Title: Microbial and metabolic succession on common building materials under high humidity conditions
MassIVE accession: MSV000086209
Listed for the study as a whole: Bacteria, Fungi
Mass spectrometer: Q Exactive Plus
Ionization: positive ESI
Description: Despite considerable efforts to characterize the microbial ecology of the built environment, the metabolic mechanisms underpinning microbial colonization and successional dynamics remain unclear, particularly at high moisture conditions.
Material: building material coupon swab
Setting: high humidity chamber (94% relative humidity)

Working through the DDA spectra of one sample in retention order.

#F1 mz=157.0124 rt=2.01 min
(68.9976,570) <C3HO2+ (C3H4O3 lost)>,(69.0704,250),
(81.0702,96),(83.0496,75),
(93.0701,154),(95.0858,75),
(97.0649,251),(97.1012,69),
(98.0603,269),(110.0713,273),
(111.0076,672) <C5H3O3+ (CH2O2 lost)>,(111.0440,88),
(111.0807,131),(116.0705,227),
(121.1010,98),(139.0022,999),
(139.0746,125),(139.1113,143)
The ion is C6H5O5+. Possibly formed in the source.

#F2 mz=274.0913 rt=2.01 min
(84.0448,100) <C4H6NO+>,(97.0287,652) <C5H5O2+>,
(98.9845,435),(127.0390,260) <C6H7O3+>,
(129.0182,225) <C5H5O4+>,(130.0496,999) <C5H8NO3+>,
(139.0390,215) <C7H7O3+>,(148.0602,157) <C5H10NO4+>,
(149.0231,166) <C8H5O3+>,(184.0638,197),
(192.0657,243) <C10H10NO3+ (CH6O4 lost)>,(210.0609,225) <C6H12NO7+ (C5H4 lost)>,
(228.0801,268),(238.0701,609) <C11H12NO5+ (2 H2O lost)>,
(256.0817,98) <C11H14NO6+ (H2O lost)>,(258.1096,602),
(261.0359,311),(268.1038,228)
The ion is C11H16NO7+.

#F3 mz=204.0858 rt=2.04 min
(60.0451,63) <C2H6NO+>,(60.0814,60) <C3H10N+>,
(84.0449,133) <C4H6NO+>,(85.0288,423) <C4H5O2+>,
(86.0604,51) <C4H8NO+>,(87.0444,49) <C4H7O2+>,
(96.0446,75) <C5H6NO+>,(98.0603,78) <C5H8NO+>,
(101.0349,47),(102.0371,58),
(102.0553,54) <C4H8NO2+>,(126.0547,247) <C6H8NO2+ (C2H6O3 lost)>,
(138.0546,999) <C7H8NO2+ (CH6O3 lost)>,(144.0651,281) <C6H10NO3+ (C2H4O2 lost)>,
(149.0229,269),(168.0646,62) <C8H10NO3+ (2 H2O lost)>,
(186.0761,76) <C8H12NO4+ (H2O lost)>,(204.0853,82) <C8H14NO5+ precursor>
The ion is C8H14NO5+.

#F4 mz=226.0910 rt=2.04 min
(60.0814,123),(61.0290,222) <C2H5O2+>,
(69.0340,346) <C4H5O+>,(71.0133,532) <C3H3O2+>,
(73.0288,152) <C3H5O2+>,(81.0339,185) <C5H5O+>,
(85.0287,999) <C4H5O2+>,(91.0392,224) <C3H7O3+>,
(97.0286,643) <C5H5O2+>,(98.9842,215),
(99.0441,189) <C5H7O2+>,(102.0552,407),
(103.0391,713) <C4H7O3+>,(109.0287,162) <C6H5O2+>,
(124.0391,831),(127.0387,432) <C6H7O3+ (CH9NO4 lost)>,
(145.0491,484) <C6H9O4+ (CH7NO3 lost)>,(166.0578,152)
The ion is C7H16NO7+.

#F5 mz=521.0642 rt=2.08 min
(81.0339,91) <C5H5O+>,(85.0289,94) <C4H5O2+>,
(97.0288,51) <C5H5O2+>,(98.9843,999) <H4O4P+>,
(99.0443,29),(109.0285,432) <C6H5O2+>,
(113.9326,32),(127.0387,470) <C6H7O3+>,
(136.0614,41),(163.0600,53) <C6H11O5+>,
(166.8684,21),(207.0058,137) <C6H8O6P+>,
(225.0149,43) <C6H10O7P+>,(243.0263,120) <C6H12O8P+>,
(261.0362,381) <C6H14O9P+>,(299.0617,32),
(309.0282,28),(330.0593,44)
The ion is C12H27O18P2+.
Structure candidates for C6H13O9P [2M+H]+, most likely first: 0.38 Glucose 6-phosphate, O=P(O)(O)OCC1OC(O)C(O)C(O)C1O | 0.62 none of these

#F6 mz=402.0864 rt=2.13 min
(97.0286,135) <C5H5O2+>,(98.9843,84),
(111.0079,93) <C5H3O3+>,(120.0807,22),
(129.0180,999) <C5H5O4+>,(130.0216,25),
(139.0022,296),(147.0284,390) <C5H7O5+>,
(157.0127,317) <C6H5O5+>,(158.0170,21),
(173.0211,20),(175.0232,323) <C6H7O6+>,
(193.0344,67) <C6H9O7+>,(210.0610,39)
Ion C12H20NO14+, likely [M+NH4]+ of C12H16O14; structure open.

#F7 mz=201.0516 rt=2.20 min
(69.0340,96) <C4H5O+>,(83.0496,30),
(85.0286,21),(98.9843,999) <H4O4P+>,
(111.0441,22),(127.0153,295) <C2H8O4P+ (C3H6O2 lost)>,
(129.0544,23),(147.0648,34),
(184.0629,34),(184.0965,21)
Ion C5H14O6P+, likely [M+H]+ of C5H13O6P; structure open.
Structure candidates for C5H13O6P [M+H]+, most likely first: 0.28 1,3-dihydroxypropan-2-yl ethyl hydrogen phosphate, CCOP(=O)(O)OC(CO)CO | 0.21 2,3-dihydroxypropyl ethyl hydrogen phosphate, CCOP(=O)(O)OCC(O)CO | 0.51 none of these

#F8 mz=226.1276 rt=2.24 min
(61.0290,117) <C2H5O2+>,(69.0341,241) <C4H5O+>,
(71.0132,117) <C3H3O2+>,(81.0339,300) <C5H5O+>,
(81.0704,96) <C6H9+>,(84.0812,112),
(85.0288,999) <C4H5O2+>,(87.0443,105) <C4H7O2+>,
(97.0285,353) <C5H5O2+>,(98.9844,321),
(99.0443,117) <C5H7O2+>,(102.0552,321),
(103.0391,673) <C4H7O3+>,(109.0287,196) <C6H5O2+>,
(124.0393,625),(127.0391,274) <C6H7O3+ (C2H13NO3 lost)>,
(128.0423,105),(145.0496,328) <C6H9O4+ (C2H11NO2 lost)>
The ion is C8H20NO6+.

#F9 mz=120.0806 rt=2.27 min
(52.9347,8),(56.0501,44) <C3H6N+ (C5H4 lost)>,
(59.0498,26),(64.0096,9),
(74.0605,97),(78.9975,20),
(79.0547,57) <C6H7+ (C2H3N lost)>,(90.0224,12),
(91.0543,52) <C7H7+ (CH3N lost)>,(92.0579,50),
(93.0702,183) <C7H9+ (HCN lost)>,(95.0495,16),
(102.0134,16),(102.0555,13),
(103.0544,268) <C8H7+ (NH3 lost)>,(105.0697,12),
(120.0807,999) <C8H10N+ precursor>
The ion is C8H10N+.

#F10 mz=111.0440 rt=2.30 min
(53.0392,32),(55.0185,47) <C3H3O+ (C3H4O lost)>,
(55.0549,311) <C4H7+ (C2O2 lost)>,(65.0391,152) <C5H5+ (CH2O2 lost)>,
(67.0546,47) <C5H7+ (CO2 lost)>,(68.9976,110) <C3HO2+ (C3H6 lost)>,
(69.0340,82) <C4H5O+ (C2H2O lost)>,(69.0704,197),
(82.0417,45),(83.0495,999) <C5H7O+ (CO lost)>,
(84.0527,37),(88.0049,26),
(91.0543,32),(93.0701,77),
(111.0441,601) <C6H7O2+ precursor>
The ion is C6H7O2+.

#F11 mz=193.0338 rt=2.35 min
(59.0497,57),(68.9976,132) <C3HO2+>,
(98.9844,80),(111.0076,412) <C5H3O3+ (CH6O4 lost)>,
(119.0496,37),(127.0151,103),
(129.0180,999) <C5H5O4+ (CH2O2 + H2O lost)>,(130.0216,29),
(139.0021,772),(146.1180,35),
(149.0229,59),(157.0128,189) <C6H5O5+ (2 H2O lost)>,
(173.0214,33),(175.0231,31)
Neutral formula C6H8O7 ([M+H]+); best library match Citric acid, SMILES O=C(O)CC(O)(CC(=O)O)C(=O)O.

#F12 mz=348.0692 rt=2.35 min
(84.0447,244) <C4H6NO+>,(95.0496,27),
(97.0288,74) <C5H5O2+>,(98.9844,177),
(102.0551,129) <C4H8NO2+>,(127.0158,74),
(129.1386,82),(130.0497,429) <C5H8NO3+>,
(136.0614,999) <C5H6N5+>,(137.0455,248) <C5H5N4O+>,
(148.0601,698) <C5H10NO4+>,(152.0570,85) <C5H6N5O+>,
(175.1189,47),(223.1792,100),
(250.8807,67),(268.8911,57)
Ion C10H15N5O7P+, likely [M+H]+ of C10H14N5O7P; structure open.
Structure candidates for C10H14N5O7P [M+H]+, most likely first: 0.48 2'-Adenylic acid, Nc1ncnc2c1ncn2C1OC(CO)C(O)C1OP(=O)(O)O | 0.12 3'-AMP, Nc1ncnc2c1ncn2C1OC(CO)C(OP(=O)(O)O)C1O | 0.06 Nc1ncnc2c1ncn2C1OC(CO)C2OP(O)(O)(O)OC21 | 0.04 adenosine 5'-monophosphate, Nc1ncnc2c1ncn2C1OC(COP(=O)(O)O)C(O)C1O | 0.04 Nc1ncnc2c1ncn2C1OC(CO)C(O)(P(=O)(O)O)C1O | 0.26 none of these

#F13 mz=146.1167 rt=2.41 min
(60.0451,153) <C2H6NO+ (C5H10O lost)>,(68.9977,96),
(69.0705,335) <C5H9+ (C2H7NO2 lost)>,(72.0450,112) <C3H6NO+ (C4H10O lost)>,
(83.0496,38),(84.0449,69) <C4H6NO+ (C3H10O lost)>,
(86.0968,999) <C5H12N+ (C2H4O2 lost)>,(87.0082,44),
(87.0809,138) <C5H11O+ (C2H5NO lost)>,(100.1123,607) <C6H14N+ (CH2O2 lost)>,
(104.0709,45) <C4H10NO2+ (C3H6 lost)>,(104.1071,516) <C5H14NO+ (C2H2O lost)>,
(111.0078,75),(114.0551,105),
(128.1068,445) <C7H14NO+ (H2O lost)>,(129.0181,197),
(130.0499,72),(146.1172,192) <C7H16NO2+ precursor>
The ion is C7H16NO2+.

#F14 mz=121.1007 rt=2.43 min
(59.0497,252),(59.0662,43),
(65.0389,60) <C5H5+ (C4H8 lost)>,(67.0548,54) <C5H7+ (C4H6 lost)>,
(72.9185,53),(79.0546,357) <C6H7+ (C3H6 lost)>,
(84.9601,137),(91.0544,338) <C7H7+ (C2H6 lost)>,
(93.0701,999) <C7H9+ (C2H4 lost)>,(94.0650,68),
(94.0731,68),(95.0493,260),
(103.0541,88),(105.0697,113) <C8H9+ (CH4 lost)>,
(121.1011,433) <C9H13+ precursor>
The ion is C9H13+.
Structure candidates for C9H14O [M+H-H2O]+, most likely first: 0.03 2-methylocta-3,5,7-trien-2-ol, C=CC=CC=CC(C)(C)O | 0.03 nona-3,5,7-trien-2-ol, CC=CC=CC=CC(C)O | 0.03 2,6-dimethylhept-5-en-3-yn-2-ol, CC(C)=CC#CC(C)(C)O | 0.91 none of these

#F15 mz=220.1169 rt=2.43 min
(67.0548,39) <C5H7+>,(70.0292,41) <C3H4NO+>,
(72.0449,214) <C3H6NO+>,(73.0287,30) <C3H5O2+>,
(85.0651,76) <C5H9O+>,(90.0552,999) <C3H8NO2+>,
(95.0492,34) <C6H7O+>,(98.0238,91) <C4H4NO2+>,
(103.0755,41) <C5H11O2+ from *C(O)C(C)(C)CO>,(116.0341,159) <C4H6NO3+ from *C(=O)NCCC(=O)O>,
(124.0754,106) <C7H10NO+ (C2H8O4 lost)>,(160.0960,39) <C7H14NO3+ from *CNC(=O)C(O)C(C)(C)CO>,
(166.0855,37),(174.1122,46) <C8H16NO3+ (CH2O2 lost)>,
(184.0962,377) <C9H14NO3+ (2 H2O lost)>,(202.1066,538) <C9H16NO4+ (H2O lost)>,
(203.1104,30),(220.1173,387) <C9H18NO5+ precursor>
[M+H]+, C9H17NO5, CC(C)(CO)C(O)C(=O)NCCC(=O)O, pantothenic acid [level 2]

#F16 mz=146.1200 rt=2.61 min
(68.9977,471),(69.0341,163) <C4H5O+ (C3H11NO lost)>,
(69.0704,434) <C5H9+ (C2H7NO2 lost)>,(72.0448,145) <C3H6NO+ (C4H10O lost)>,
(72.0813,148) <C4H10N+ (C3H6O2 lost)>,(83.0494,182) <C5H7O+ (C2H9NO lost)>,
(84.0448,254) <C4H6NO+ (C3H10O lost)>,(86.0320,122),
(86.0968,999) <C5H12N+ (C2H4O2 lost)>,(87.0080,177),
(87.0807,175) <C5H11O+ (C2H5NO lost)>,(100.1121,632) <C6H14N+ (CH2O2 lost)>,
(104.1071,567) <C5H14NO+ (C2H2O lost)>,(111.0076,298),
(128.1068,508) <C7H14NO+ (H2O lost)>,(129.0180,819),
(130.0499,263),(146.1172,246) <C7H16NO2+ precursor>
The ion is C7H16NO2+.

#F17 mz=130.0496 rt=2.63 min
(55.0548,35),(56.0501,27),
(57.0706,31),(59.0497,27),
(67.0547,94),(69.0704,207),
(70.0008,27),(71.0498,116) <C4H7O+ (CHNO2 lost)>,
(73.0653,156),(83.0859,60),
(84.0448,999) <C4H6NO+ (CH2O2 lost)>,(84.0813,116),
(85.0287,78) <C4H5O2+ (CH3NO lost)>,(85.0650,84),
(88.0760,291),(88.1124,69),
(113.0595,84),(130.0499,462) <C5H8NO3+ precursor>
The ion is C5H8NO3+.
Structure candidates, most likely first: 0.30 glutamic acid, NC(CCC(=O)O)C(=O)O as [M+H-H2O]+ | 0.08 Pyroglutamic acid, O=C1CCC(C(=O)O)N1 as [M+H]+ | 0.04 4-hydroxy-2,3-dihydro-1H-pyrrole-2-carboxylic acid, O=C(O)C1CC(O)=CN1 as [M+H]+ | 0.58 none of these

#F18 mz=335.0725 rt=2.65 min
(81.0340,136) <C5H5O+>,(85.0288,30),
(98.9844,999) <H4O4P+>,(109.0285,106) <C6H5O2+>,
(123.0554,39),(124.0392,34),
(127.0153,53) <C2H8O4P+>,(127.0390,36),
(163.0602,69) <C6H11O5+>,(173.0207,181) <C3H10O6P+>,
(261.0365,156) <C6H14O9P+ (C3H6O2 lost)>
Ion C9H20O11P+, likely [M+H]+ of C9H19O11P; structure open.
Structure candidates for C9H19O11P [M+H]+, most likely first: 0.39 Glycerylphosphoinositol, O=P(O)(OCC(O)CO)OC1C(O)C(O)C(O)C(O)C1O | 0.04 O=P(O)(OCC(O)CO)OC1OC(CO)C(O)C(O)C1O | 0.03 O=P(O)(OC(CO)CO)OC1C(O)C(O)C(O)C(O)C1O (in silico) | 0.54 none of these

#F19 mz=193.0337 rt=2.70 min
(59.0497,97),(68.9976,146) <C3HO2+>,
(87.0079,28) <C3H3O3+>,(103.0390,47),
(111.0077,376) <C5H3O3+ (CH6O4 lost)>,(111.0442,32),
(119.0490,56),(129.0180,999) <C5H5O4+ (CH2O2 + H2O lost)>,
(130.0213,41),(139.0022,712),
(140.0059,29),(157.0127,227) <C6H5O5+ (2 H2O lost)>,
(164.9846,35)
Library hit: Citric acid; C6H8O7; [M+H]+; O=C(O)CC(O)(CC(=O)O)C(=O)O.

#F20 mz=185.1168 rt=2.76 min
(69.0452,284),(69.0704,354) <C5H9+>,
(81.0703,274) <C6H9+>,(83.0861,385) <C6H11+>,
(93.0701,780) <C7H9+ (C3H8O3 lost)>,(97.0649,320) <C6H9O+ (C4H8O2 lost)>,
(99.9694,271),(107.0855,575) <C8H11+ (C2H6O3 lost)>,
(111.0805,678) <C7H11O+ (C3H6O2 lost)>,(117.9797,497),
(121.0645,261) <C8H9O+ (C2H8O2 lost)>,(121.1014,388) <C9H13+ (CH2O2 + H2O lost)>,
(139.0751,999) <C8H11O2+ (C2H6O lost)>,(139.0863,264),
(143.0630,455),(167.0695,255),
(167.0815,522),(167.1066,265) <C10H15O2+ (H2O lost)>
The ion is C10H17O3+.
Structure candidates for C10H16O3 [M+H]+, most likely first: 0.15 CC12CCC(=O)OC1CCCCO2 | 0.06 1,6,6-trimethyl-2,7-dioxabicyclo[3.2.2]nonan-3-one, CC12CCC(CC(=O)O1)C(C)(C)O2 | 0.04 ethyl 2-(2-oxocyclohexyl)acetate, CCOC(=O)CC1CCCCC1=O | 0.75 none of these

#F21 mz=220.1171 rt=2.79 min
(72.0449,198) <C3H6NO+>,(85.0651,71) <C5H9O+>,
(90.0552,999) <C3H8NO2+>,(93.0701,109) <C7H9+>,
(98.0238,64) <C4H4NO2+>,(101.0600,59) <C5H9O2+>,
(111.0804,204) <C7H11O+>,(113.0596,58) <C6H9O2+>,
(116.0343,159) <C4H6NO3+>,(121.0646,69) <C8H9O+ (CH9NO4 lost)>,
(124.0753,116) <C7H10NO+ (C2H8O4 lost)>,(139.0749,763) <C8H11O2+ (CH7NO3 lost)>,
(140.0789,55),(167.0698,455) <C9H11O3+ (2 H2O + NH3 lost)>,
(184.0963,394) <C9H14NO3+ (2 H2O lost)>,(185.0806,170) <C9H13O4+ (H2O + NH3 lost)>,
(202.1068,531) <C9H16NO4+ (H2O lost)>,(220.1173,345) <C9H18NO5+ precursor>
The ion is C9H18NO5+.

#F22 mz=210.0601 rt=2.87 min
(59.0496,24),(68.9977,35) <C3HO2+>,
(105.0333,20),(111.0076,222) <C5H3O3+ (CH9NO4 lost)>,
(129.0179,999) <C5H5O4+ (CH7NO3 lost)>,(130.0212,28),
(139.0022,527),(147.0282,135) <C5H7O5+ (CH5NO2 lost)>,
(149.0593,51),(157.0127,280) <C6H5O5+ (2 H2O + NH3 lost)>,
(175.0230,49) <C6H7O6+ (H2O + NH3 lost)>
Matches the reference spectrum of Citric acid. Formula C6H8O7, ion [M+NH4]+, structure O=C(O)CC(O)(CC(=O)O)C(=O)O.

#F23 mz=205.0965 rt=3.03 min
(87.0443,23),(118.0650,36) <C8H8N+ (C3H5NO2 lost)>,
(132.0805,34) <C9H10N+ (C2H3NO2 lost)>,(144.0803,104) <C10H10N+ (CH3NO2 lost)>,
(146.0596,654) <C9H8NO+ (C2H5NO lost)>,(147.0630,39),
(149.0229,117),(159.0911,73) <C10H11N2+ (CH2O2 lost)>,
(170.0597,28) <C11H8NO+ (H2O + NH3 lost)>,(188.0700,999) <C11H10NO2+ (NH3 lost)>,
(189.0734,72)
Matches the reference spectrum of Tryptophan. Formula C11H12N2O2, ion [M+H]+, structure NC(Cc1c[nH]c2ccccc12)C(=O)O. The isomer O=C(O)CNCc1c[nH]c2ccccc12 fits about as well.

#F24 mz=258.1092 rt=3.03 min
(60.0814,27) <C3H10N+>,(85.0288,271),
(86.0970,25) <C5H12N+>,(104.1071,999) <C5H14NO+>,
(105.1108,25),(113.9638,54),
(124.9999,75) <C2H6O4P+>,(128.0705,27),
(184.0731,47) <C5H15NO4P+ (C3H6O2 lost)>,(199.0964,95),
(211.9165,22),(258.1106,95) <C8H21NO6P+ precursor>
Level 3: C8H20NO6P | [M+H]+ | Glycero-3-phosphocholine or isomer | C[N+](C)(C)CCOP(=O)([O-])OCC(O)CO

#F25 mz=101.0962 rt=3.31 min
(53.0392,35),(55.0184,49),
(55.0550,999) <C4H7+ (C2H6O lost)>,(56.0582,45),
(57.0339,38),(58.0658,52),
(59.0498,454) <C3H7O+ (C3H6 lost)>,(72.0812,29),
(72.9190,32),(73.0288,84),
(73.0653,45) <C4H9O+ (C2H4 lost)>,(74.0604,136),
(74.0646,32),(74.0969,164),
(83.0495,826),(84.0450,49),
(85.0286,68)
Ion C6H13O+, likely [M+H]+ of C6H12O; structure open.
Structure candidates for C6H12O [M+H]+, most likely first: 0.27 3-Hexen-1-ol, CCC=CCCO | 0.07 1-hexen-3-ol, C=CC(O)CCC | 0.06 Methyl isobutyl ketone, CC(=O)CC(C)C | 0.05 3-Methyl-1-penten-3-ol, C=CC(C)(O)CC | 0.55 none of these

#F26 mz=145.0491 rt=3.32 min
(55.0185,73) <C3H3O+ (C3H6O3 lost)>,(57.0342,107) <C3H5O+ (C3H4O3 lost)>,
(61.0291,76) <C2H5O2+ (C4H4O2 lost)>,(69.0340,573) <C4H5O+ (C2H4O3 lost)>,
(71.0497,149) <C4H7O+ (C2H2O3 lost)>,(81.0339,140) <C5H5O+ (CH2O2 + H2O lost)>,
(81.0703,145),(85.0288,999) <C4H5O2+ (C2H4O2 lost)>,
(97.0286,317) <C5H5O2+ (CH4O2 lost)>,(98.9846,79),
(99.0442,468) <C5H7O2+ (CH2O2 lost)>,(99.0805,97),
(100.1123,313),(103.9560,84),
(109.0286,139) <C6H5O2+ (2 H2O lost)>,(121.9667,74),
(127.0387,170) <C6H7O3+ (H2O lost)>,(145.0496,110) <C6H9O4+ precursor>
The ion is C6H9O4+.

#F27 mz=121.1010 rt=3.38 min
(59.0496,257),(67.0548,64) <C5H7+ (C4H6 lost)>,
(79.0548,411) <C6H7+ (C3H6 lost)>,(84.9601,920),
(85.9456,66),(91.0544,254) <C7H7+ (C2H6 lost)>,
(93.0701,999) <C7H9+ (C2H4 lost)>,(94.0653,104),
(95.0495,90),(105.0330,75),
(105.0701,252) <C8H9+ (CH4 lost)>,(111.0819,59),
(113.9398,68),(121.1009,395) <C9H13+ precursor>
The ion is C9H13+. Possibly formed in the source.

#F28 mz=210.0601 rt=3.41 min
(59.0497,37),(68.9976,36) <C3HO2+>,
(105.0336,49),(111.0077,227) <C5H3O3+ (CH9NO4 lost)>,
(129.0180,999) <C5H5O4+ (CH7NO3 lost)>,(130.0212,24),
(139.0022,487),(147.0285,158) <C5H7O5+ (CH5NO2 lost)>,
(149.0595,64),(157.0128,298) <C6H5O5+ (2 H2O + NH3 lost)>,
(175.0234,44) <C6H7O6+ (H2O + NH3 lost)>
Putatively Citric acid (C6H8O7, [M+NH4]+): O=C(O)CC(O)(CC(=O)O)C(=O)O

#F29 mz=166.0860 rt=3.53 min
(67.0548,182) <C5H7+ (C4H5NO2 lost)>,(81.0703,456) <C6H9+ (C3H3NO2 lost)>,
(89.0599,891),(93.0699,301) <C7H9+ (C2H3NO2 lost)>,
(95.0856,229) <C7H11+ (C2HNO2 lost)>,(107.0856,999) <C8H11+ (CHNO2 lost)>,
(109.0649,321) <C7H9O+ (C2H3NO lost)>,(109.1012,388),
(111.0440,106) <C6H7O2+ (C3H5N lost)>,(111.0807,166) <C7H11O+ (C2HNO lost)>,
(123.0802,344) <C8H11O+ (HNCO lost)>,(123.1167,540),
(131.9507,185),(133.1009,238),
(149.9616,86),(150.0268,180),
(151.0964,541),(151.1113,302)
The ion is C9H12NO2+.
